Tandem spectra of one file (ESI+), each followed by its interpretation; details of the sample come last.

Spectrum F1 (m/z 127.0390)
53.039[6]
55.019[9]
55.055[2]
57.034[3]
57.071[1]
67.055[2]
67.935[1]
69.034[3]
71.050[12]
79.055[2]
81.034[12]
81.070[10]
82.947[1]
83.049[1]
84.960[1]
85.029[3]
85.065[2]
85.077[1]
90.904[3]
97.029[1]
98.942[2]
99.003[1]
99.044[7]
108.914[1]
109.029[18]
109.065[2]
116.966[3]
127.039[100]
Composition C6H7O3+; not identified further. (p = 1.00). Eluted at 0.4 min.
Peak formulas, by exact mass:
- m/z 53.039 C4H5+ (loss of C2H2O3)
- m/z 55.019 C3H3O+ (loss of C3H4O2)
- m/z 55.055 C4H7+ (loss of C2O3)
- m/z 57.034 C3H5O+ (loss of C3H2O2)
- m/z 69.034 C4H5O+ (loss of C2H2O2)
- m/z 71.050 C4H7O+ (loss of C2O2)
- m/z 81.034 C5H5O+ (loss of CH2O2)
- m/z 83.049 C5H7O+ (loss of CO2)
- m/z 85.029 C4H5O2+ (loss of C2H2O)
- m/z 97.029 C5H5O2+ (loss of CH2O)
- m/z 99.044 C5H7O2+ (loss of CO)
- m/z 109.029 C6H5O2+ (loss of H2O)
- m/z 127.039 C6H7O3+ (precursor)

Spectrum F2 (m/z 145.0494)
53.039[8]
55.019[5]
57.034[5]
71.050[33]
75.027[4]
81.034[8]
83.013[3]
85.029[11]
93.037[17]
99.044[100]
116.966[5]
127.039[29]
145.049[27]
Composition C6H9O4+; not identified further. (p = 1.00). Eluted at 0.5 min.
Peak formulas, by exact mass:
- m/z 53.039 C4H5+ (loss of C2H4O4)
- m/z 55.019 C3H3O+ (loss of C3H6O3)
- m/z 57.034 C3H5O+ (loss of C3H4O3)
- m/z 71.050 C4H7O+ (loss of C2H2O3)
- m/z 81.034 C5H5O+ (loss of CH2O2 + H2O)
- m/z 85.029 C4H5O2+ (loss of C2H4O2)
- m/z 99.044 C5H7O2+ (loss of CH2O2)
- m/z 127.039 C6H7O3+ (loss of H2O)
- m/z 145.049 C6H9O4+ (precursor)

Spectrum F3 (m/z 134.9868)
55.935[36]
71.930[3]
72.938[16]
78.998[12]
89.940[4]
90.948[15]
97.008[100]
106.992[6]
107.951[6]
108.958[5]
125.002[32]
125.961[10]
Unknown. Eluted at 0.6 min.

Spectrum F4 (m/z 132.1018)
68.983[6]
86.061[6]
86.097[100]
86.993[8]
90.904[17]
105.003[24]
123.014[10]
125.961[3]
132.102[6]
Ion C6H14NO2+, likely [M+H]+ of C6H13NO2; structure open. Likely class: Carboxylic acids and derivatives. (p = 0.99). Eluted at 0.7 min.
Chance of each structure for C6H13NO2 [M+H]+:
- Leucine, CC(C)CC(N)C(=O)O: 29%
- not listed: 71%
Peak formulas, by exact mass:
- m/z 86.061 C4H8NO+ (loss of C2H6O)
- m/z 86.097 C5H12N+ (loss of CH2O2)
- m/z 132.102 C6H14NO2+ (precursor)

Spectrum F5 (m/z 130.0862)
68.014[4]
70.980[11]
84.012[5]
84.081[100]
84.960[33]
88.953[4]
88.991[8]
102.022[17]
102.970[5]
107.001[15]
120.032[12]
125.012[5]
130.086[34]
Ion C6H12NO2+, likely [M+H]+ of C6H11NO2; structure open. Likely class: Carboxylic acids and derivatives. (p = 0.94). Eluted at 0.7 min.
Chance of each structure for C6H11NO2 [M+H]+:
- Pipecolic acid, O=C(O)C1CCCCN1: 37%
- not listed: 63%
Peak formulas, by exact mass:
- m/z 68.014 C3H2NO+ (loss of C3H10O)
- m/z 84.081 C5H10N+ (loss of CH2O2)
- m/z 130.086 C6H12NO2+ (precursor)

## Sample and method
Source: Homo sapiens
Study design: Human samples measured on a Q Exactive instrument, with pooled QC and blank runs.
Sample metadata: method: Q Exactive
Dataset: data grenoble-08-06-2020-blabla
MassIVE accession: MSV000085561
